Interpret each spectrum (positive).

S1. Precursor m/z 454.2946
below 25%: 282.2834 [C18H36NO+], 283.2766, 313.1774, 315.2790
above 25% of base peak: 313.2766 [C19H37O3+], 314.2798
What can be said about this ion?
Level 3: LPE 16:0 | C21H44NO7P | [M+H]+. The spectrum gives chain length, not branching or attachment site. Eluted at 6.4 min.

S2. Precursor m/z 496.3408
below 25%: 86.0978 [C5H12N+], 104.1085 [C5H14NO+], 125.0013 [C2H6O4P+], 185.0784, 313.2754 [C19H37O3+], 496.3419 [C24H51NO7P+ (precursor)]
above 25% of base peak: 184.0751 [C5H15NO4P+]
What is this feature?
lysophosphatidylcholine; LPC 16:0; C24H50NO7P; [M+H]+. Eluted at 6.4 min.

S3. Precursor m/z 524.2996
below 25%: 88.0405 [C3H6NO2+], 98.9857 [H4O4P+], 155.0124 [C3H8O5P+], 173.0226 [C3H10O6P+], 185.0794, 265.2552 [C18H33O+], 340.2942, 352.2853 [C21H38NO3+]
above 25% of base peak: 184.0752 [C5H15NO4P+], 339.2910 [C21H39O3+]
Which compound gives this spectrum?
Lipid LPS 18:1 (C24H46NO9P, [M+H]+); chains and positions are not fixed. Eluted at 6.5 min.

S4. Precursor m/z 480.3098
below 25%: 104.1109, 121.1011 [C9H13+], 173.0241, 184.0750 [C5H15NO4P+], 265.2513, 308.2953, 309.3008, 341.3008
above 25% of base peak: 339.2920 [C21H39O3+], 340.2944
Best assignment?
Ion formula C23H47NO7P+; adduct and structure open. Eluted at 6.5 min.

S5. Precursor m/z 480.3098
below 25%: 86.0983 [C5H12N+], 125.0021 [C2H6O4P+], 181.0267 [C5H10O5P+], 185.0782, 240.1006 [C8H19NO5P+], 308.2984 [C20H38NO+], 340.2948
above 25% of base peak: 104.1085 [C5H14NO+], 184.0753 [C5H15NO4P+], 339.2928 [C21H39O3+]
What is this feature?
Ion formula C23H47NO7P+; adduct and structure open. Likely class: Glycerophospholipids. Eluted at 6.6 min.

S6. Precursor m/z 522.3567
below 25%: 104.1086 [C5H14NO+], 125.0017 [C2H6O4P+], 185.0780, 339.2914 [C21H39O3+], 522.3561 [C26H53NO7P+ (precursor)]
above 25% of base peak: 184.0751 [C5H15NO4P+]
What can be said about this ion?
Level 3: LPC 18:1 | C26H52NO7P | [M+H]+. Double-bond position and branching are not determined. Eluted at 6.6 min.

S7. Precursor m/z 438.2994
below 25%: 155.0111 [C3H8O5P+], 267.2898, 285.2986, 364.2624 [C18H39NO4P+], 420.2851, 438.2969
above 25% of base peak: 266.2860 [C18H36N+], 284.2960 [C18H38NO+]
Annotation?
[M+H]+ of LPE O-16:1, C21H44NO6P; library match, given at the level the spectrum supports. Eluted at 6.6 min.

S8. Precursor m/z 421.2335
below 25%: 203.0471, 322.1491, 341.1778 [C14H30O7P+], 359.1927, 365.2098
above 25% of base peak: 146.9835 [C2H5NaO4P+], 221.0574 [C6H15NaO5P+], 321.1453 [C12H27NaO6P+], 419.1837, 421.2345 [C18H39NaO7P+ (precursor)]
What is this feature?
Ion C18H39NaO7P+, likely [M+Na]+ of C18H39O7P; structure open. Likely class: Organic phosphoric acids and derivatives. Eluted at 6.7 min.
Structure candidates for C18H39O7P [M+Na]+, most likely first: Tri(butoxyethyl)phosphate, CCCCOCCOP(=O)(OCCOCCCC)OCCOCCCC (0.16) | none of these (0.84)

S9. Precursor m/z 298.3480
below 25%: 158.1924 [C10H24N+], 186.2239 [C12H28N+], 194.9497
above 25% of base peak: 298.3482 [C20H44N+ (precursor)]
What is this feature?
Ion formula C20H44N+; adduct and structure open. Eluted at 6.8 min.

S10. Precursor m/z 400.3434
below 25%: 86.0316, 144.1029 [C7H14NO2+], 239.2363, 283.2642 [C18H35O2+], 341.2678, 342.2714
above 25% of base peak: 85.0297 [C4H5O2+], 400.3436 [C23H46NO4+ (precursor)]
Annotation?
Ion formula C23H46NO4+; adduct and structure open. Eluted at 6.8 min.

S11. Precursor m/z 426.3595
below 25%: 86.0350, 121.1039, 144.1030 [C7H14NO2+], 162.0222, 198.9704, 265.2582, 297.2067 [C17H29O4+], 367.2868 [C22H39O4+]
above 25% of base peak: 85.0304 [C4H5O2+], 426.3601 [C25H48NO4+ (precursor)]
Identity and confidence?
[M+H]+ of CAR 18:1, C25H47NO4 (rule-based lipid annotation). The chain is known only by its carbons and double bonds. Eluted at 6.9 min.

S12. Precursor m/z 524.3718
below 25%: 86.0986, 104.1082 [C5H14NO+], 125.0004 [C2H6O4P+], 185.0779, 341.3067 [C21H41O3+], 506.3647 [C26H53NO6P+], 521.3186, 522.3195, 524.3706 [C26H55NO7P+ (precursor)]
above 25% of base peak: 184.0751 [C5H15NO4P+]
Best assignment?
Lipid: LPC 18:0 (C26H54NO7P, [M+H]+). Branching and the place of the chain on the backbone are not determined. Eluted at 7.0 min.

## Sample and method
Sample origin: Mus musculus
Instrument: impact
Preparation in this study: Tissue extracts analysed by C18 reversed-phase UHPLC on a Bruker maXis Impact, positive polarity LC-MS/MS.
Material: vagina
Treatment: Trichomonas colonization
Method: C18 RP-UHPLC positive maXis Impact
Accession: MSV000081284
